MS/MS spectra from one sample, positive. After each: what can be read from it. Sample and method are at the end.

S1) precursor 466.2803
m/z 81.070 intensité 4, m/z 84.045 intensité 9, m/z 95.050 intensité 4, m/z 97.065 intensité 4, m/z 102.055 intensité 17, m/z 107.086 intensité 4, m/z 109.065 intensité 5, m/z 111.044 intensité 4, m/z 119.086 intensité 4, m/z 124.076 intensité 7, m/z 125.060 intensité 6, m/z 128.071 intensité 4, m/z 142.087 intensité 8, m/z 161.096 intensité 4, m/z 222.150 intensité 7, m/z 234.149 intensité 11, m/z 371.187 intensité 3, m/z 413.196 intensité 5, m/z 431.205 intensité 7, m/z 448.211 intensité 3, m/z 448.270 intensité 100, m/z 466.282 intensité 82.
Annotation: Composition C25H40NO7+; not identified further. Estimated probability 1.00. RT = 7.8 min.
Peak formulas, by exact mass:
m/z 84.045 C4H6NO+
m/z 102.055 C4H8NO2+
m/z 109.065 C7H9O+
m/z 124.076 C7H10NO+
m/z 125.060 C7H9O2+
m/z 142.087 C7H12NO2+
m/z 222.150 C13H20NO2+
m/z 234.149 C14H20NO2+
m/z 448.270 C25H38NO6+ (loss of H2O)
m/z 466.282 C25H40NO7+ (precursor)

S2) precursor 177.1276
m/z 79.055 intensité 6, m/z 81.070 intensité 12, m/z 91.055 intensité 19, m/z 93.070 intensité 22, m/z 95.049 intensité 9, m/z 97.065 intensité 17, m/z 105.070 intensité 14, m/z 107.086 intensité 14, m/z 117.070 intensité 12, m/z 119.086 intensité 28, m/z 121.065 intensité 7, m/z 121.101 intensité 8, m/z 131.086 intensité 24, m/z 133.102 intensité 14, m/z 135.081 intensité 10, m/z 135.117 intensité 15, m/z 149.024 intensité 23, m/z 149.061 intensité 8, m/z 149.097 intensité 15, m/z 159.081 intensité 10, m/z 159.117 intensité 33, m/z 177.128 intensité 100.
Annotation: Composition C12H17O+; not identified further. Estimated probability 1.00. RT = 7.2 min.
Peak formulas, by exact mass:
m/z 79.055 C6H7+ (loss of C6H10O)
m/z 81.070 C6H9+ (loss of C6H8O)
m/z 91.055 C7H7+ (loss of C5H10O)
m/z 93.070 C7H9+ (loss of C5H8O)
m/z 95.049 C6H7O+ (loss of C6H10)
m/z 97.065 C6H9O+ (loss of C6H8)
m/z 105.070 C8H9+ (loss of C4H8O)
m/z 107.086 C8H11+ (loss of C4H6O)
m/z 117.070 C9H9+ (loss of C3H8O)
m/z 119.086 C9H11+ (loss of C3H6O)
m/z 121.065 C8H9O+ (loss of C4H8)
m/z 121.101 C9H13+ (loss of C3H4O)
m/z 131.086 C10H11+ (loss of C2H6O)
m/z 133.102 C10H13+ (loss of C2H4O)
m/z 135.081 C9H11O+ (loss of C3H6)
m/z 135.117 C10H15+ (loss of C2H2O)
m/z 149.097 C10H13O+ (loss of C2H4)
m/z 159.117 C12H15+ (loss of H2O)
m/z 177.128 C12H17O+ (precursor)

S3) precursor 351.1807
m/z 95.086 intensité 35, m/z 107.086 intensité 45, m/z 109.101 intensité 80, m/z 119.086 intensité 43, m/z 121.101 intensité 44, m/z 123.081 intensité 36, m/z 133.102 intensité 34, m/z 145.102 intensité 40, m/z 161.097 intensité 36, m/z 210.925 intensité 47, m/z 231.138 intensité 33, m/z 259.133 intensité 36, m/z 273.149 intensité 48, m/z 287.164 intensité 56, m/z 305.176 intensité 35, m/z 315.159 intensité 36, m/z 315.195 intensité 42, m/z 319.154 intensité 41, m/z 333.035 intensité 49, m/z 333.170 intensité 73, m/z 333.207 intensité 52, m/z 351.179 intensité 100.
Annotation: No confident match or formula. RT = 8.3 min

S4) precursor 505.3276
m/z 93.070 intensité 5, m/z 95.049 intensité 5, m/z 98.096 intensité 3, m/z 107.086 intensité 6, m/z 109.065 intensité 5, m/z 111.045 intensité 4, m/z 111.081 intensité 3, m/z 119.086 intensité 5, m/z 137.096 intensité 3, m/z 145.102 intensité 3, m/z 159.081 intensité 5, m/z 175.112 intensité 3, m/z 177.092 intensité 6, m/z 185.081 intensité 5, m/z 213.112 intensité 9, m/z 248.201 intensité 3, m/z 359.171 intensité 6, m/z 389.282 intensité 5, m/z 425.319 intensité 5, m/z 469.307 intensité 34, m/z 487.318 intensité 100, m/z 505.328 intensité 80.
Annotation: Composition C28H45N2O6+; not identified further. Estimated probability 1.00. RT = 7.3 min.
Peak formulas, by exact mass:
m/z 93.070 C7H9+
m/z 95.049 C6H7O+
m/z 107.086 C8H11+
m/z 109.065 C7H9O+
m/z 111.045 C6H7O2+
m/z 119.086 C9H11+
m/z 159.081 C11H11O+
m/z 177.092 C11H13O2+
m/z 185.081 C9H13O4+
m/z 213.112 C11H17O4+
m/z 389.282 C23H37N2O3+ (loss of C5H8O3)
m/z 469.307 C28H41N2O4+ (loss of 2 H2O)
m/z 487.318 C28H43N2O5+ (loss of H2O)
m/z 505.328 C28H45N2O6+ (precursor)

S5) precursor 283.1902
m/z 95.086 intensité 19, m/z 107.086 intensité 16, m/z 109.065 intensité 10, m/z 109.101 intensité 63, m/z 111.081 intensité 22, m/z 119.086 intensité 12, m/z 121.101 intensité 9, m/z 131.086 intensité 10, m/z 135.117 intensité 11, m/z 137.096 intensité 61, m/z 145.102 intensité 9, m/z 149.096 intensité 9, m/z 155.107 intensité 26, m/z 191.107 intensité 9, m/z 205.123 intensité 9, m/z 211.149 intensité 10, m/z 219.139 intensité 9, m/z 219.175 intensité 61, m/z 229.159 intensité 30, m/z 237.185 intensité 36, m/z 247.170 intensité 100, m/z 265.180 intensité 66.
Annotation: Composition C16H27O4+; not identified further. Estimated probability 1.00. RT = 8.7 min.
Peak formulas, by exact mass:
m/z 95.086 C7H11+ (loss of C9H16O4)
m/z 107.086 C8H11+ (loss of C8H16O4)
m/z 109.065 C7H9O+ (loss of C9H18O3)
m/z 109.101 C8H13+ (loss of C8H14O4)
m/z 111.081 C7H11O+ (loss of C9H16O3)
m/z 119.086 C9H11+ (loss of C7H16O4)
m/z 121.101 C9H13+ (loss of C7H14O4)
m/z 131.086 C10H11+ (loss of C6H16O4)
m/z 135.117 C10H15+ (loss of C6H12O4)
m/z 137.096 C9H13O+ (loss of C7H14O3)
m/z 145.102 C11H13+ (loss of C5H14O4)
m/z 149.096 C10H13O+ (loss of C6H14O3)
m/z 155.107 C9H15O2+ (loss of C7H12O2)
m/z 205.123 C13H17O2+ (loss of C3H10O2)
m/z 211.149 C16H19+ (loss of H8O4)
m/z 219.139 C14H19O2+ (loss of C2H8O2)
m/z 219.175 C15H23O+ (loss of CH2O2 + H2O)
m/z 229.159 C16H21O+ (loss of 3 H2O)
m/z 237.185 C15H25O2+ (loss of CH2O2)
m/z 247.170 C16H23O2+ (loss of 2 H2O)
m/z 265.180 C16H25O3+ (loss of H2O)

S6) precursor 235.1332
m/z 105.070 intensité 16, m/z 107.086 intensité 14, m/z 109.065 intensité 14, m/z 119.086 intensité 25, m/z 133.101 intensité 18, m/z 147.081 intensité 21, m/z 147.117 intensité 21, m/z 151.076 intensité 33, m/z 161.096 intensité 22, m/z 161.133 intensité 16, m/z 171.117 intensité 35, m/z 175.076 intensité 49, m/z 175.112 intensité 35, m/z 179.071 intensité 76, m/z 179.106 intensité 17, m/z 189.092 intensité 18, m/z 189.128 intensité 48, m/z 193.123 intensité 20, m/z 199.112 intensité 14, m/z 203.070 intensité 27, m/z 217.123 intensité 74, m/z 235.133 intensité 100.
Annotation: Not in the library, but it fragments like Terrecyclic Acid (C=C1C(=O)CC2C3CCC(C(=O)O)C12CC3(C)C) offset by -14.0157 = -CH2. Ion C14H19O3+, neutral C14H18O3. The formula is firmer than the structure. RT = 7.6 min.
Peak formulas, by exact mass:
m/z 105.070 C8H9+ (loss of C6H10O3)
m/z 107.086 C8H11+ (loss of C6H8O3)
m/z 109.065 C7H9O+ (loss of C7H10O2)
m/z 119.086 C9H11+ (loss of C5H8O3)
m/z 133.101 C10H13+ (loss of C4H6O3)
m/z 147.081 C10H11O+ (loss of C4H8O2)
m/z 147.117 C11H15+ (loss of C3H4O3)
m/z 151.076 C9H11O2+ (loss of C5H8O)
m/z 161.096 C11H13O+ (loss of C3H6O2)
m/z 161.133 C12H17+ (loss of C2H2O3)
m/z 171.117 C13H15+ (loss of CH2O2 + H2O)
m/z 175.076 C11H11O2+ (loss of C3H8O)
m/z 175.112 C12H15O+ (loss of C2H4O2)
m/z 179.071 C10H11O3+ (loss of C4H8)
m/z 189.128 C13H17O+ (loss of CH2O2)
m/z 193.123 C12H17O2+ (loss of C2H2O)
m/z 199.112 C14H15O+ (loss of 2 H2O)
m/z 217.123 C14H17O2+ (loss of H2O)
m/z 235.133 C14H19O3+ (precursor)

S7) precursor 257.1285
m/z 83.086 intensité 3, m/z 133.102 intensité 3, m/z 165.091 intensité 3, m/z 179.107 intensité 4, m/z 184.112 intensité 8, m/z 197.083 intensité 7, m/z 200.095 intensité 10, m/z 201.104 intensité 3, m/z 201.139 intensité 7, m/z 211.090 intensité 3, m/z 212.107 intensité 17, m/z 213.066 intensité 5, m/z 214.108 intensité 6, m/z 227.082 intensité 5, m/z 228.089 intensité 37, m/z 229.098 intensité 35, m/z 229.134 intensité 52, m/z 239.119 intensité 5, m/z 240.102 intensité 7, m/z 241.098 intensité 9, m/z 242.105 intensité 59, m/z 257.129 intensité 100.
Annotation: Composition C15H17N2O2+; not identified further. Estimated probability 1.00. RT = 7.4 min.
Peak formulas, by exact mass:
m/z 83.086 C6H11+ (loss of C9H6N2O2)
m/z 133.102 C10H13+ (loss of C5H4N2O2)
m/z 165.091 C10H13O2+ (loss of C5H4N2)
m/z 179.107 C11H15O2+ (loss of C4H2N2)
m/z 184.112 C13H14N+ (loss of C2H3NO2)
m/z 200.095 C12H12N2O+•
m/z 201.139 C13H17N2+ (loss of C2O2)
m/z 212.107 C14H14NO+ (loss of CH3NO)
m/z 213.066 C12H9N2O2+ (loss of C3H8)
m/z 227.082 C13H11N2O2+ (loss of C2H6)
m/z 228.089 C13H12N2O2+•
m/z 229.098 C13H13N2O2+ (loss of C2H4)
m/z 229.134 C14H17N2O+ (loss of CO)
m/z 240.102 C15H14NO2+ (loss of NH3)
m/z 241.098 C14H13N2O2+ (loss of CH4)
m/z 242.105 C14H14N2O2+•
m/z 257.129 C15H17N2O2+ (precursor)

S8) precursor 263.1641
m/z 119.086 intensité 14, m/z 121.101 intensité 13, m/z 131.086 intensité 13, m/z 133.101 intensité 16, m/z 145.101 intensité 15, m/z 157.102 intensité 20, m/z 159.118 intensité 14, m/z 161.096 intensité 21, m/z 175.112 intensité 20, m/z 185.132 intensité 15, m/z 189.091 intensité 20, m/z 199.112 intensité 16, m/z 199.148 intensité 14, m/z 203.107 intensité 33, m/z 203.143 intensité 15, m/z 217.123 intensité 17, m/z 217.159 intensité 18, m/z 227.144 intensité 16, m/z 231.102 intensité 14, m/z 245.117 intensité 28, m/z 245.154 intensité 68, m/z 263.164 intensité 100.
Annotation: Composition C16H23O3+; not identified further. Estimated probability 1.00. RT = 8.3 min.
Peak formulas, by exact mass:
m/z 119.086 C9H11+ (loss of C7H12O3)
m/z 121.101 C9H13+ (loss of C7H10O3)
m/z 131.086 C10H11+ (loss of C6H12O3)
m/z 133.101 C10H13+ (loss of C6H10O3)
m/z 145.101 C11H13+ (loss of C5H10O3)
m/z 157.102 C12H13+ (loss of C4H10O3)
m/z 159.118 C12H15+ (loss of C4H8O3)
m/z 161.096 C11H13O+ (loss of C5H10O2)
m/z 175.112 C12H15O+ (loss of C4H8O2)
m/z 185.132 C14H17+ (loss of C2H6O3)
m/z 189.091 C12H13O2+ (loss of C4H10O)
m/z 199.112 C14H15O+ (loss of C2H8O2)
m/z 199.148 C15H19+ (loss of CH2O2 + H2O)
m/z 203.107 C13H15O2+ (loss of C3H8O)
m/z 203.143 C14H19O+ (loss of C2H4O2)
m/z 217.123 C14H17O2+ (loss of C2H6O)
m/z 217.159 C15H21O+ (loss of CH2O2)
m/z 227.144 C16H19O+ (loss of 2 H2O)
m/z 245.154 C16H21O2+ (loss of H2O)
m/z 263.164 C16H23O3+ (precursor)

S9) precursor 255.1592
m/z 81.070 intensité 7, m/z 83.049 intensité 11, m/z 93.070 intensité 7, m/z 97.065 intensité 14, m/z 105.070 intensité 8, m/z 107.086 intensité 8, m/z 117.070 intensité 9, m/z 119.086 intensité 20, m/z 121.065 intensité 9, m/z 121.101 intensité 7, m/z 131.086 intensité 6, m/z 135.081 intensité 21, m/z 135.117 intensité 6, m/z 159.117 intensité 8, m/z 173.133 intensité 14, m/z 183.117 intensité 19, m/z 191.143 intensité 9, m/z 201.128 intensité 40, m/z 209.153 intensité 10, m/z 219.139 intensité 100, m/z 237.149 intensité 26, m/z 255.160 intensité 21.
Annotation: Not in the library, but it fragments like 5,8-Dihydroxy-3,5,8-trimethyl-4a,5,6,7,7a,8,9,9a-octahydroazuleno[6,5-b]furan-2(4H)-one (CC1=C2CC3C(CCC3(C)O)C(C)(O)CC2OC1=O) offset by -12.0000 = -C. That gives C14H22O4 ([M+H]+). The link is tentative. RT = 7.8 min.
Peak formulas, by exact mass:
m/z 81.070 C6H9+ (loss of C8H14O4)
m/z 93.070 C7H9+ (loss of C7H14O4)
m/z 97.065 C6H9O+ (loss of C8H14O3)
m/z 105.070 C8H9+ (loss of C6H14O4)
m/z 107.086 C8H11+ (loss of C6H12O4)
m/z 119.086 C9H11+ (loss of C5H12O4)
m/z 121.101 C9H13+ (loss of C5H10O4)
m/z 131.086 C10H11+ (loss of C4H12O4)
m/z 135.081 C9H11O+ (loss of C5H12O3)
m/z 135.117 C10H15+ (loss of C4H8O4)
m/z 159.117 C12H15+ (loss of C2H8O4)
m/z 173.133 C13H17+ (loss of CH6O4)
m/z 183.117 C14H15+ (loss of H8O4)
m/z 191.143 C13H19O+ (loss of CH2O2 + H2O)
m/z 201.128 C14H17O+ (loss of 3 H2O)
m/z 219.139 C14H19O2+ (loss of 2 H2O)
m/z 237.149 C14H21O3+ (loss of H2O)
m/z 255.160 C14H23O4+ (precursor)

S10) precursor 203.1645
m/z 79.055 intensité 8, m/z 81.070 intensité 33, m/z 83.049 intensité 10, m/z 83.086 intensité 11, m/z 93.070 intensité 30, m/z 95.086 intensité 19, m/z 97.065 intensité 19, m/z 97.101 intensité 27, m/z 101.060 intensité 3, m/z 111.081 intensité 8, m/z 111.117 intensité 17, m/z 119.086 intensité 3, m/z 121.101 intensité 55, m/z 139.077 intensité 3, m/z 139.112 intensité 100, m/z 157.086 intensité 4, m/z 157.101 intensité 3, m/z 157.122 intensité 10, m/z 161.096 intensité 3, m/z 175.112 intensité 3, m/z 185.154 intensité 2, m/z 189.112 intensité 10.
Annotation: Likely formula C11H22O3 ([M+H]+, ion C11H23O3+). Estimated probability 0.99. RT = 8.3 min.
Ranked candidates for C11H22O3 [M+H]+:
8-ethoxycarbonyloctanol, CCOC(=O)CCCCCCCCO (0.24)
something else (0.76)
Peak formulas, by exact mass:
m/z 79.055 C6H7+ (loss of C5H16O3)
m/z 81.070 C6H9+ (loss of C5H14O3)
m/z 83.049 C5H7O+ (loss of C6H16O2)
m/z 83.086 C6H11+ (loss of C5H12O3)
m/z 93.070 C7H9+ (loss of C4H14O3)
m/z 95.086 C7H11+ (loss of C4H12O3)
m/z 97.065 C6H9O+ (loss of C5H14O2)
m/z 97.101 C7H13+ (loss of C4H10O3)
m/z 111.081 C7H11O+ (loss of C4H12O2)
m/z 111.117 C8H15+ (loss of C3H8O3)
m/z 121.101 C9H13+ (loss of C2H10O3)
m/z 139.112 C9H15O+ (loss of C2H8O2)
m/z 157.122 C9H17O2+ (loss of C2H6O)

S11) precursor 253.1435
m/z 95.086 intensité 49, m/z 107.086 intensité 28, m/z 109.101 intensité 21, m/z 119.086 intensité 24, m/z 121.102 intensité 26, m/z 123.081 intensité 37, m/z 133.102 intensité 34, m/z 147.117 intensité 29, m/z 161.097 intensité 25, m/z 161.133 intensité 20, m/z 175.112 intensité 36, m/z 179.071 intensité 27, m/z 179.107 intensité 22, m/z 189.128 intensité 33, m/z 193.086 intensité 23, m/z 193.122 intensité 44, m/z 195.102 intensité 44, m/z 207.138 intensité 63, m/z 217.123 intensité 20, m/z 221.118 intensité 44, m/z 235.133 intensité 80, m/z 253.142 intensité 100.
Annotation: Level 3: related to the [M+H-H2O]+ ion of artemisinin, CC1CCC2C(C)C(=O)OC3OC4(C)CCC1C32OO4, with -C (-12.0000 Da). That gives C14H21O4+. The formula is firmer than the structure. RT = 7.6 min.
Peak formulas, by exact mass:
m/z 95.086 C7H11+ (loss of C7H10O4)
m/z 107.086 C8H11+ (loss of C6H10O4)
m/z 109.101 C8H13+ (loss of C6H8O4)
m/z 119.086 C9H11+ (loss of C5H10O4)
m/z 121.102 C9H13+ (loss of C5H8O4)
m/z 123.081 C8H11O+ (loss of C6H10O3)
m/z 133.102 C10H13+ (loss of C4H8O4)
m/z 147.117 C11H15+ (loss of C3H6O4)
m/z 161.097 C11H13O+ (loss of C3H8O3)
m/z 161.133 C12H17+ (loss of C2H4O4)
m/z 175.112 C12H15O+ (loss of C2H6O3)
m/z 179.107 C11H15O2+ (loss of C3H6O2)
m/z 189.128 C13H17O+ (loss of CH2O2 + H2O)
m/z 193.122 C12H17O2+ (loss of C2H4O2)
m/z 195.102 C11H15O3+ (loss of C3H6O)
m/z 207.138 C13H19O2+ (loss of CH2O2)
m/z 217.123 C14H17O2+ (loss of 2 H2O)
m/z 235.133 C14H19O3+ (loss of H2O)
m/z 253.142 C14H21O4+ (precursor)

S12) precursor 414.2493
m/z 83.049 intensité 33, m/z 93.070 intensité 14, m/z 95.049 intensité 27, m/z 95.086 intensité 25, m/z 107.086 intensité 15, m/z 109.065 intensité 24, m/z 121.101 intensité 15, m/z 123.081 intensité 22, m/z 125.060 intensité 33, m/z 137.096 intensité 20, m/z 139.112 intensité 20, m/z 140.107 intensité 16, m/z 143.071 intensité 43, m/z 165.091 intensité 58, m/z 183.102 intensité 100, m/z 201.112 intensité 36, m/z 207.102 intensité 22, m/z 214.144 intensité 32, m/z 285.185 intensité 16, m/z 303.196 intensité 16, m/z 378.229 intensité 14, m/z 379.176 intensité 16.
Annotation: Likely formula C21H35NO7 ([M+H]+, ion C21H36NO7+). Estimated probability 0.90. RT = 7.0 min.
Peak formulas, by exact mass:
m/z 83.049 C5H7O+
m/z 93.070 C7H9+
m/z 95.049 C6H7O+
m/z 95.086 C7H11+
m/z 107.086 C8H11+
m/z 109.065 C7H9O+
m/z 121.101 C9H13+
m/z 123.081 C8H11O+
m/z 125.060 C7H9O2+
m/z 137.096 C9H13O+
m/z 139.112 C9H15O+
m/z 140.107 C8H14NO+
m/z 143.071 C7H11O3+
m/z 165.091 C10H13O2+
m/z 183.102 C10H15O3+
m/z 201.112 C10H17O4+
m/z 207.102 C12H15O3+
m/z 214.144 C11H20NO3+
m/z 285.185 C19H25O2+ (loss of C2H11NO5)
m/z 303.196 C19H27O3+ (loss of C2H9NO4)
m/z 378.229 C21H32NO5+ (loss of 2 H2O)

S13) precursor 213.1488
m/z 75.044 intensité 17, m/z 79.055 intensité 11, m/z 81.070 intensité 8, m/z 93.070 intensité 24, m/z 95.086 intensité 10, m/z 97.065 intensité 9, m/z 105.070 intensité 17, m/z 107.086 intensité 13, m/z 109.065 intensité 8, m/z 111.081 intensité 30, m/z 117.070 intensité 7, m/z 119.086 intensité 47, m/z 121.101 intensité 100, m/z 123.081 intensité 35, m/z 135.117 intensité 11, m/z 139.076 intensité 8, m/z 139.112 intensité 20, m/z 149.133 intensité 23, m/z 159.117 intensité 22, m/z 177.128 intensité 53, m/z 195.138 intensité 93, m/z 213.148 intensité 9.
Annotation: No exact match. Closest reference: a known compound, CC(C)(O)C1CC=C(CCO)C(O)C1 ([M+H-H2O]+ 183.1380), shifted by +30.0106 (+CH2O). Ion formula C12H21O3+. The formula is firmer than the structure. RT = 7.4 min.
Peak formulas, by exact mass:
m/z 79.055 C6H7+ (loss of C6H14O3)
m/z 81.070 C6H9+ (loss of C6H12O3)
m/z 93.070 C7H9+ (loss of C5H12O3)
m/z 95.086 C7H11+ (loss of C5H10O3)
m/z 97.065 C6H9O+ (loss of C6H12O2)
m/z 105.070 C8H9+ (loss of C4H12O3)
m/z 107.086 C8H11+ (loss of C4H10O3)
m/z 109.065 C7H9O+ (loss of C5H12O2)
m/z 111.081 C7H11O+ (loss of C5H10O2)
m/z 117.070 C9H9+ (loss of C3H12O3)
m/z 119.086 C9H11+ (loss of C3H10O3)
m/z 121.101 C9H13+ (loss of C3H8O3)
m/z 123.081 C8H11O+ (loss of C4H10O2)
m/z 135.117 C10H15+ (loss of C2H6O3)
m/z 139.076 C8H11O2+ (loss of C4H10O)
m/z 139.112 C9H15O+ (loss of C3H6O2)
m/z 177.128 C12H17O+ (loss of 2 H2O)
m/z 195.138 C12H19O2+ (loss of H2O)
m/z 213.148 C12H21O3+ (precursor)

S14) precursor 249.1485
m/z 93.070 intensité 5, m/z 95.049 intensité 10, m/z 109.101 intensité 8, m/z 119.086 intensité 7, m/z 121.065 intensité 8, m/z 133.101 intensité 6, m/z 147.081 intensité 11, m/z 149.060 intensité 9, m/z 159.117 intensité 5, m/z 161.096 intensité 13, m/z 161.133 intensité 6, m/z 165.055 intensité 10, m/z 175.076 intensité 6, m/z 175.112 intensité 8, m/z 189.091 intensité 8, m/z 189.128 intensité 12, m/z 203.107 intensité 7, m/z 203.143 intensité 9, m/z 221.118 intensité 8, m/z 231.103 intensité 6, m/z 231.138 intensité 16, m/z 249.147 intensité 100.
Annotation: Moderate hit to parthenolide, C1CC(C)=CCCC2(C)OC2C2OC(=O)C(=C)C12; C15H20O3 as [M+H]+. The formula is firmer than the structure. Could also be Terrecyclic Acid (C=C1C(=O)CC2C3CCC(C(=O)O)C12CC3(C)C). RT = 7.7 min.
Peak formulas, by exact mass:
m/z 93.070 C7H9+ (loss of C8H12O3)
m/z 109.101 C8H13+ (loss of C7H8O3)
m/z 119.086 C9H11+ (loss of C6H10O3)
m/z 121.065 C8H9O+ (loss of C7H12O2)
m/z 133.101 C10H13+ (loss of C5H8O3)
m/z 147.081 C10H11O+ (loss of C5H10O2)
m/z 159.117 C12H15+ (loss of C3H6O3)
m/z 161.096 C11H13O+ (loss of C4H8O2)
m/z 161.133 C12H17+ (loss of C3H4O3)
m/z 175.076 C11H11O2+ (loss of C4H10O)
m/z 175.112 C12H15O+ (loss of C3H6O2)
m/z 189.091 C12H13O2+ (loss of C3H8O)
m/z 189.128 C13H17O+ (loss of C2H4O2)
m/z 203.107 C13H15O2+ (loss of C2H6O)
m/z 203.143 C14H19O+ (loss of CH2O2)
m/z 231.138 C15H19O2+ (loss of H2O)
m/z 249.147 C15H21O3+ (precursor)

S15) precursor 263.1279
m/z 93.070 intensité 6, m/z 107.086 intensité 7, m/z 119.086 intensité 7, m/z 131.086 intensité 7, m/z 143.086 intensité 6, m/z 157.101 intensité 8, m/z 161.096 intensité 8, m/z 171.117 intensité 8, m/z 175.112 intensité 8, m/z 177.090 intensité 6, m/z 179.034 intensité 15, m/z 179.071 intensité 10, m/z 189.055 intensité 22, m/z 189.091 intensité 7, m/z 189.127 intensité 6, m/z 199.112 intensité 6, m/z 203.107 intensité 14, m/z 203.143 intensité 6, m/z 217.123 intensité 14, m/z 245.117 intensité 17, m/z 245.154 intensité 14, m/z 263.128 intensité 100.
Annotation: Composition C15H19O4+; not identified further. Estimated probability 1.00. RT = 7.3 min.
Peak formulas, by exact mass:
m/z 93.070 C7H9+ (loss of C8H10O4)
m/z 107.086 C8H11+ (loss of C7H8O4)
m/z 119.086 C9H11+ (loss of C6H8O4)
m/z 131.086 C10H11+ (loss of C5H8O4)
m/z 143.086 C11H11+ (loss of C4H8O4)
m/z 157.101 C12H13+ (loss of C3H6O4)
m/z 161.096 C11H13O+ (loss of C4H6O3)
m/z 171.117 C13H15+ (loss of C2H4O4)
m/z 175.112 C12H15O+ (loss of C3H4O3)
m/z 179.034 C9H7O4+ (loss of C6H12)
m/z 179.071 C10H11O3+ (loss of C5H8O)
m/z 189.055 C11H9O3+ (loss of C4H10O)
m/z 189.091 C12H13O2+ (loss of C3H6O2)
m/z 189.127 C13H17O+ (loss of C2H2O3)
m/z 199.112 C14H15O+ (loss of CH2O2 + H2O)
m/z 203.107 C13H15O2+ (loss of C2H4O2)
m/z 217.123 C14H17O2+ (loss of CH2O2)
m/z 245.117 C15H17O3+ (loss of H2O)
m/z 263.128 C15H19O4+ (precursor)

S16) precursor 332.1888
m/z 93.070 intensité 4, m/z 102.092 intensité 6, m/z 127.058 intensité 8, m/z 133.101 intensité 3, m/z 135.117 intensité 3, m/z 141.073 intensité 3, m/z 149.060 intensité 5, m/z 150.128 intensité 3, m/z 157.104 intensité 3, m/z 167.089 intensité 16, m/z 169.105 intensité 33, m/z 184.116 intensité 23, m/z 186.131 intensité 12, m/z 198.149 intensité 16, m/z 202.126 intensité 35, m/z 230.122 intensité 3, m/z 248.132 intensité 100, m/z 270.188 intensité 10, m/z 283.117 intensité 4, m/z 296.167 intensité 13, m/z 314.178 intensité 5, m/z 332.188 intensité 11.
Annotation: Likely formula C16H29NO4S ([M+H]+, ion C16H30NO4S+). Estimated probability 0.91. RT = 6.9 min.
Peak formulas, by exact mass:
m/z 102.092 C5H12NO+
m/z 127.058 C7H11S+
m/z 149.060 C9H9O2+ (loss of C7H21NO2S)
m/z 167.089 C10H15S+ (loss of C6H15NO4)
m/z 169.105 C10H17S+ (loss of C6H13NO4)
m/z 184.116 C10H18NS+ (loss of C6H12O4)
m/z 186.131 C10H20NS+ (loss of C6H10O4)
m/z 198.149 C11H20NO2+ (loss of C5H10O2S)
m/z 202.126 C10H20NOS+ (loss of C6H10O3)
m/z 248.132 C11H22NO3S+ (loss of C5H8O)
m/z 270.188 C15H28NOS+ (loss of CH2O3)
m/z 296.167 C16H26NO2S+ (loss of 2 H2O)
m/z 314.178 C16H28NO3S+ (loss of H2O)
m/z 332.188 C16H30NO4S+ (precursor)

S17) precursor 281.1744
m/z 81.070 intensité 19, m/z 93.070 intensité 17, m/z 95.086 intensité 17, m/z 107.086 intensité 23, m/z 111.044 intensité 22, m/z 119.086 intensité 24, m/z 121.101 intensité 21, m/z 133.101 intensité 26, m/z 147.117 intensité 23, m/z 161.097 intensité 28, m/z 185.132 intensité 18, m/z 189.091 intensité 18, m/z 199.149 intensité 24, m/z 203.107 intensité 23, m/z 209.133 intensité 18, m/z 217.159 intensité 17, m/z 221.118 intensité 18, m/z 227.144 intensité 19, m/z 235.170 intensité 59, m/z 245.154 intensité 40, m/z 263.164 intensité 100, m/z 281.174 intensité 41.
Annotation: Composition C16H25O4+; not identified further. Estimated probability 1.00. RT = 8.2 min.
Peak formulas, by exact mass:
m/z 81.070 C6H9+
m/z 93.070 C7H9+ (loss of C9H16O4)
m/z 95.086 C7H11+ (loss of C9H14O4)
m/z 107.086 C8H11+ (loss of C8H14O4)
m/z 111.044 C6H7O2+ (loss of C10H18O2)
m/z 119.086 C9H11+ (loss of C7H14O4)
m/z 121.101 C9H13+ (loss of C7H12O4)
m/z 133.101 C10H13+ (loss of C6H12O4)
m/z 147.117 C11H15+ (loss of C5H10O4)
m/z 161.097 C11H13O+ (loss of C5H12O3)
m/z 185.132 C14H17+ (loss of C2H8O4)
m/z 199.149 C15H19+ (loss of CH6O4)
m/z 203.107 C13H15O2+ (loss of C3H10O2)
m/z 209.133 C16H17+ (loss of H8O4)
m/z 217.159 C15H21O+ (loss of CH2O2 + H2O)
m/z 221.118 C13H17O3+ (loss of C3H8O)
m/z 227.144 C16H19O+ (loss of 3 H2O)
m/z 235.170 C15H23O2+ (loss of CH2O2)
m/z 245.154 C16H21O2+ (loss of 2 H2O)
m/z 263.164 C16H23O3+ (loss of H2O)
m/z 281.174 C16H25O4+ (precursor)

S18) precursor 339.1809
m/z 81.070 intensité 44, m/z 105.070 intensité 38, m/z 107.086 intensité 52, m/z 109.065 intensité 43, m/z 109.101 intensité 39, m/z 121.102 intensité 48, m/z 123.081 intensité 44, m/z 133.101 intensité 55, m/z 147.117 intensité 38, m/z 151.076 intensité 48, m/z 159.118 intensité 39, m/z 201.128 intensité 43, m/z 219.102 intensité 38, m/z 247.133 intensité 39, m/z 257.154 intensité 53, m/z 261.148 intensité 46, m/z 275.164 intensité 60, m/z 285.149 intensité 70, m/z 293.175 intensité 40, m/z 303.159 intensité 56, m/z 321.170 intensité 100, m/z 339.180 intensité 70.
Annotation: Composition C18H27O6+; not identified further. Estimated probability 1.00. RT = 7.8 min.
Peak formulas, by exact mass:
m/z 81.070 C6H9+
m/z 105.070 C8H9+
m/z 107.086 C8H11+
m/z 109.065 C7H9O+
m/z 109.101 C8H13+
m/z 121.102 C9H13+
m/z 123.081 C8H11O+
m/z 133.101 C10H13+
m/z 147.117 C11H15+ (loss of C7H12O6)
m/z 151.076 C9H11O2+ (loss of C9H16O4)
m/z 159.118 C12H15+ (loss of C6H12O6)
m/z 201.128 C14H17O+ (loss of C4H10O5)
m/z 219.102 C13H15O3+ (loss of C5H12O3)
m/z 247.133 C15H19O3+ (loss of C3H8O3)
m/z 257.154 C17H21O2+ (loss of CH6O4)
m/z 275.164 C17H23O3+ (loss of CH2O2 + H2O)
m/z 285.149 C18H21O3+ (loss of 3 H2O)
m/z 293.175 C17H25O4+ (loss of CH2O2)
m/z 303.159 C18H23O4+ (loss of 2 H2O)
m/z 321.170 C18H25O5+ (loss of H2O)
m/z 339.180 C18H27O6+ (precursor)

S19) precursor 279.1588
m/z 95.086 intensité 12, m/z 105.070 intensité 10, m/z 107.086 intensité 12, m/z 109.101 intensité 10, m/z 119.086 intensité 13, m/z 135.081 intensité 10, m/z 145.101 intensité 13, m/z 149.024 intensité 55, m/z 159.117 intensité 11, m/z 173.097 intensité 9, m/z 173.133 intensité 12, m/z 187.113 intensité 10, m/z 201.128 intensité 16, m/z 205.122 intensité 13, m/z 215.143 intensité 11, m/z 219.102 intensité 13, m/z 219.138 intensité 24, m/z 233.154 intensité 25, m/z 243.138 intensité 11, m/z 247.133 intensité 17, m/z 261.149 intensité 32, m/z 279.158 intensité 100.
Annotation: Not annotated. RT = 8.3 min

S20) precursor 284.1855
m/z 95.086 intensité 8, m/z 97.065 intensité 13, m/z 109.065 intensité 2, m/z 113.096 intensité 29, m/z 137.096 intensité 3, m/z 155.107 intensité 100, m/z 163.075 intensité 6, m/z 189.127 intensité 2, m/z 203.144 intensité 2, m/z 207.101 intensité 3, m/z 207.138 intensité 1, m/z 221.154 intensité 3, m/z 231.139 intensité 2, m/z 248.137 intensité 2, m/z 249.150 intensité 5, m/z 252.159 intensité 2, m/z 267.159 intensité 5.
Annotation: Composition C15H26NO4+; not identified further. Estimated probability 1.00. RT = 7.6 min.
Peak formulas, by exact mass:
m/z 95.086 C7H11+ (loss of C8H15NO4)
m/z 97.065 C6H9O+ (loss of C9H17NO3)
m/z 113.096 C7H13O+ (loss of C8H13NO3)
m/z 155.107 C9H15O2+ (loss of C6H11NO2)
m/z 249.150 C15H21O3+ (loss of H2O + NH3)
m/z 267.159 C15H23O4+ (loss of NH3)

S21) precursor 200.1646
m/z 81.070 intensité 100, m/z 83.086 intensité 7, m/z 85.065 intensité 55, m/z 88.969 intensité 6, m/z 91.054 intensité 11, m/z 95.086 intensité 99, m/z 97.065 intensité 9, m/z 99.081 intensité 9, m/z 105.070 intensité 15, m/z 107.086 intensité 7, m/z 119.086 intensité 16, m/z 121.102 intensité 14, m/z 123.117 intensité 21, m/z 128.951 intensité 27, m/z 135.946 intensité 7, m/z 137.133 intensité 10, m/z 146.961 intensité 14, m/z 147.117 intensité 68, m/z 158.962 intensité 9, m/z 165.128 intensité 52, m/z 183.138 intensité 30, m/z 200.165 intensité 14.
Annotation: Composition C11H22NO2+; not identified further. Estimated probability 0.96. RT = 7.7 min.
Peak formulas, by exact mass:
m/z 81.070 C6H9+ (loss of C5H13NO2)
m/z 83.086 C6H11+ (loss of C5H11NO2)
m/z 85.065 C5H9O+ (loss of C6H13NO)
m/z 91.054 C7H7+ (loss of C4H15NO2)
m/z 95.086 C7H11+ (loss of C4H11NO2)
m/z 97.065 C6H9O+ (loss of C5H13NO)
m/z 99.081 C6H11O+ (loss of C5H11NO)
m/z 105.070 C8H9+ (loss of C3H13NO2)
m/z 107.086 C8H11+ (loss of C3H11NO2)
m/z 119.086 C9H11+ (loss of C2H11NO2)
m/z 121.102 C9H13+ (loss of C2H9NO2)
m/z 123.117 C9H15+ (loss of C2H7NO2)
m/z 137.133 C10H17+ (loss of CH5NO2)
m/z 147.117 C11H15+ (loss of 2 H2O + NH3)
m/z 165.128 C11H17O+ (loss of H2O + NH3)
m/z 183.138 C11H19O2+ (loss of NH3)
m/z 200.165 C11H22NO2+ (precursor)

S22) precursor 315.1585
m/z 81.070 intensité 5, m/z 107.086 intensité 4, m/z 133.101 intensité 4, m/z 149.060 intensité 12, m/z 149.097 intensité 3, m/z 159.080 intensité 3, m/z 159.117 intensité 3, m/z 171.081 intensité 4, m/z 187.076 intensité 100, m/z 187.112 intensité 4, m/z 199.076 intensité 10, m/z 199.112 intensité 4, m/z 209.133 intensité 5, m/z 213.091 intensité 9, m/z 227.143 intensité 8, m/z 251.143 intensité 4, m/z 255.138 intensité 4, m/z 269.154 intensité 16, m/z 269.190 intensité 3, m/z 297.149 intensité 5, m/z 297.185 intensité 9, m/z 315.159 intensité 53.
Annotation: Composition C19H23O4+; not identified further. Estimated probability 1.00. RT = 8.4 min.
Peak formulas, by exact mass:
m/z 81.070 C6H9+
m/z 107.086 C8H11+
m/z 149.060 C9H9O2+ (loss of C10H14O2)
m/z 187.076 C12H11O2+ (loss of C7H12O2)
m/z 199.076 C13H11O2+ (loss of C6H12O2)
m/z 209.133 C16H17+ (loss of C3H6O4)
m/z 213.091 C14H13O2+ (loss of C5H10O2)
m/z 227.143 C16H19O+ (loss of C3H4O3)
m/z 255.138 C17H19O2+ (loss of C2H4O2)
m/z 269.154 C18H21O2+ (loss of CH2O2)
m/z 297.149 C19H21O3+ (loss of H2O)
m/z 315.159 C19H23O4+ (precursor)

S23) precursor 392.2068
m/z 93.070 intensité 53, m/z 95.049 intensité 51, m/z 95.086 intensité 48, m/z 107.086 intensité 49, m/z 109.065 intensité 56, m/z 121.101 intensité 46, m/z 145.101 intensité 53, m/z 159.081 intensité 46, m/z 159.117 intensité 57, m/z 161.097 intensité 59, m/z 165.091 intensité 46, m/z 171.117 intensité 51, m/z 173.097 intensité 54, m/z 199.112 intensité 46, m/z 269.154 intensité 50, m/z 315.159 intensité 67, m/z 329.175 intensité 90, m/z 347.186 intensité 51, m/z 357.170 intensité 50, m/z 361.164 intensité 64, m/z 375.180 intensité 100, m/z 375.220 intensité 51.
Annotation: Likely formula C21H26O6 ([M+NH4]+, ion C21H30NO6+). Estimated probability 0.99. RT = 7.9 min.
Peak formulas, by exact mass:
m/z 93.070 C7H9+
m/z 95.049 C6H7O+
m/z 95.086 C7H11+
m/z 107.086 C8H11+
m/z 109.065 C7H9O+
m/z 121.101 C9H13+
m/z 145.101 C11H13+
m/z 159.081 C11H11O+
m/z 159.117 C12H15+
m/z 161.097 C11H13O+
m/z 165.091 C10H13O2+
m/z 171.117 C13H15+
m/z 173.097 C12H13O+
m/z 199.112 C14H15O+ (loss of C7H15NO5)
m/z 269.154 C18H21O2+ (loss of C3H9NO4)
m/z 315.159 C19H23O4+ (loss of C2H7NO2)
m/z 329.175 C20H25O4+ (loss of CH5NO2)
m/z 347.186 C20H27O5+ (loss of CH3NO)
m/z 357.170 C21H25O5+ (loss of H2O + NH3)
m/z 361.164 C20H25O6+ (loss of CH5N)
m/z 375.180 C21H27O6+ (loss of NH3)

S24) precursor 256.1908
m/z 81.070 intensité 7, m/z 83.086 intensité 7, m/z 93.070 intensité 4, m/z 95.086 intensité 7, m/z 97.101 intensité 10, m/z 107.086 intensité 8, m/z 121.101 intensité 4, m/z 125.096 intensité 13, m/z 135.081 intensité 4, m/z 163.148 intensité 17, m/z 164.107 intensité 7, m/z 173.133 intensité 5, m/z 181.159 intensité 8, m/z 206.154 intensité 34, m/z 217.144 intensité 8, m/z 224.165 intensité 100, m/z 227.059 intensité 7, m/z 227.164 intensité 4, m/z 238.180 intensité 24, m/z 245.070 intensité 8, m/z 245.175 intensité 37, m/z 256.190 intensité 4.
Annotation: Composition C14H26NO3+; not identified further. Estimated probability 0.99. RT = 8.0 min.
Peak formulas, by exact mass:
m/z 81.070 C6H9+ (loss of C8H17NO3)
m/z 83.086 C6H11+ (loss of C8H15NO3)
m/z 95.086 C7H11+ (loss of C7H15NO3)
m/z 97.101 C7H13+ (loss of C7H13NO3)
m/z 107.086 C8H11+ (loss of C6H15NO3)
m/z 125.096 C8H13O+ (loss of C6H13NO2)
m/z 163.148 C12H19+ (loss of C2H7NO3)
m/z 173.133 C13H17+ (loss of CH9NO3)
m/z 181.159 C12H21O+ (loss of C2H5NO2)
m/z 206.154 C13H20NO+ (loss of CH6O2)
m/z 224.165 C13H22NO2+ (loss of CH4O)
m/z 227.164 C13H23O3+ (loss of CH3N)
m/z 238.180 C14H24NO2+ (loss of H2O)
m/z 256.190 C14H26NO3+ (precursor)

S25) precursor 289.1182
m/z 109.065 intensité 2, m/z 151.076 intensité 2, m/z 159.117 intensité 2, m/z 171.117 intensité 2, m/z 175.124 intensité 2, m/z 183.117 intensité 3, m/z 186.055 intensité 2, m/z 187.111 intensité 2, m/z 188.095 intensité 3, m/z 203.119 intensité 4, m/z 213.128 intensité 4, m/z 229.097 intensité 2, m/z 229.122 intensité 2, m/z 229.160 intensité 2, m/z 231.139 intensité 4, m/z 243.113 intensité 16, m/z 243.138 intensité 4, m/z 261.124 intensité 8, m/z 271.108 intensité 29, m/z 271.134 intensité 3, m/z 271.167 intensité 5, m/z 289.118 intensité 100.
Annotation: Likely formula C15H16N2O4 ([M+H]+, ion C15H17N2O4+). Estimated probability 0.95. RT = 7.7 min.
Peak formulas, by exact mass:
m/z 109.065 C7H9O+ (loss of C8H8N2O3)
m/z 151.076 C9H11O2+ (loss of C6H6N2O2)
m/z 159.117 C12H15+ (loss of C3H2N2O4)
m/z 171.117 C13H15+ (loss of C2H2N2O4)
m/z 183.117 C14H15+ (loss of CH2N2O4)
m/z 186.055 C11H8NO2+ (loss of C4H9NO2)
m/z 188.095 C11H12N2O+•
m/z 203.119 C12H15N2O+ (loss of C3H2O3)
m/z 229.097 C13H13N2O2+ (loss of C2H4O2)
m/z 243.113 C14H15N2O2+ (loss of CH2O2)
m/z 261.124 C14H17N2O3+ (loss of CO)
m/z 271.108 C15H15N2O3+ (loss of H2O)
m/z 289.118 C15H17N2O4+ (precursor)

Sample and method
Source given for the study: environmental samples
Instrument: Q-Exactive
Preparation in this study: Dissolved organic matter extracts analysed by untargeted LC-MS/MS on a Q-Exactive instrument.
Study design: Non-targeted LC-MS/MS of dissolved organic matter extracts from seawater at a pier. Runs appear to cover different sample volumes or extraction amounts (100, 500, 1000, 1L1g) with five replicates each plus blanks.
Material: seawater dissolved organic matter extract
Method: Q-Exactive LC-MS/MS
Dataset: DOM Scripps Pier - 02162016
